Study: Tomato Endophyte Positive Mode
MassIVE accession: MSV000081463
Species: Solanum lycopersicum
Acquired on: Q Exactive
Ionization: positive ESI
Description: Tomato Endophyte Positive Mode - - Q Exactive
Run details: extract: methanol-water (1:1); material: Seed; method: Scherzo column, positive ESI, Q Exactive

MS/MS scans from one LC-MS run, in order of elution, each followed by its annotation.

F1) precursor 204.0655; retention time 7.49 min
top [> 50 %] | 204.066 [C11H10NO3+ (precursor)]
high [20–50 %] | 148.076 [C9H10NO+ (loss of C2O2)]
mid [5–20 %] | 112.112 / 120.081 [C8H10N+ (loss of C3O3)] / 129.139 / 84.081 / 186.055 [C11H8NO2+ (loss of H2O)] / 176.071 [C10H10NO2+ (loss of CO)] / 146.060 [C9H8NO+ (loss of C2H2O2)] / 188.070
Call: Ion formula C11H10NO3+; adduct and structure open. May be an in-source fragment.

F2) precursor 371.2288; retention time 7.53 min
top [> 50 %] | 70.065 [C4H8N+] / 169.097 [C8H13N2O2+] / 141.102 [C7H13N2O+]
high [20–50 %] | 72.081 [C4H10N+] / 169.134 [C9H17N2O+]
mid [5–20 %] | 268.165 [C13H22N3O3+] / 197.128 [C10H17N2O2+] / 300.191 [C14H26N3O4+ (loss of C3H5NO)] / 203.139 [C9H19N2O3+] / 371.229 [C17H31N4O5+ (precursor)]
Call: C17H31N4O5+; most likely C17H30N4O5 as [M+H]+. No structure assigned. Likely class: Polypeptides.
Possible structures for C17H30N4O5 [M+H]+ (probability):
  COC(=O)C(C)NC(=O)C(NC(=O)C1CCCN1C(=O)C(C)N)C(C)C (in silico) 0.13
  something else 0.87

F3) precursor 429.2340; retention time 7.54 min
top [> 50 %] | 70.065 [C4H8N+]
high [20–50 %] | 141.102 [C7H13N2O+] / 169.097 [C8H13N2O2+] / 72.081 [C4H10N+] / 169.134 [C9H17N2O+] / 429.234 [C19H33N4O7+ (precursor)] / 162.076 [C6H12NO4+]
mid [5–20 %] | 268.165 [C13H22N3O3+] / 261.144 [C11H21N2O5+] / 358.198 [C16H28N3O6+ (loss of C3H5NO)]
Call: C19H33N4O7+; most likely C19H32N4O7 as [M+H]+. No structure assigned. Likely class: Polypeptides.

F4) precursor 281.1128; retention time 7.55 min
top [> 50 %] | 120.081 [C8H10N+ phenylalanine immonium] / 166.086 [C9H12NO2+]
high [20–50 %] | 88.039 [C3H6NO2+] / 200.070 [C12H10NO2+ (loss of CH7NO3)] / 175.087 [C10H11N2O+]
mid [5–20 %] | 235.108 [C12H15N2O3+ (loss of CH2O2)] / 91.054 [C7H7+ benzyl/tropylium] / 246.076 [C13H12NO4+ (loss of H2O + NH3)] / 221.092 [C11H13N2O3+ (loss of C2H4O2)] / 86.096
Call: C13H16N2O5, seen as [M+H]+. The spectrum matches Asp-Phe, NC(CC(=O)O)C(O)=NC(Cc1ccccc1)C(=O)O (MSI level 2). Belongs to Organic acids and derivatives / Carboxylic acids and derivatives.

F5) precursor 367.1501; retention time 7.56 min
top [> 50 %] | 229.097 [C13H13N2O2+] / 188.071 [C11H10NO2+] / 146.060 [C9H8NO+]
high [20–50 %] | 156.081 [C11H10N+] / 349.140 / 144.081 [C10H10N+] / 332.113 [C17H18NO6+ (loss of H2O + NH3)] / 130.065 [C9H8N+] / 70.065 / 276.123 [C15H18NO4+ (loss of C2H5NO3)]
Call: Formula C17H22N2O7, ion [M+H]+. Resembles 1-beta-D-Glucopyranosyl-L-tryptophan (NC(Cc1cn(C2OC(CO)C(O)C(O)C2O)c2ccccc12)C(=O)O) but not peak for peak; possibly an isomer. Compound class: Nucleosides, nucleotides, and analogues / Nucleoside and nucleotide analogues.
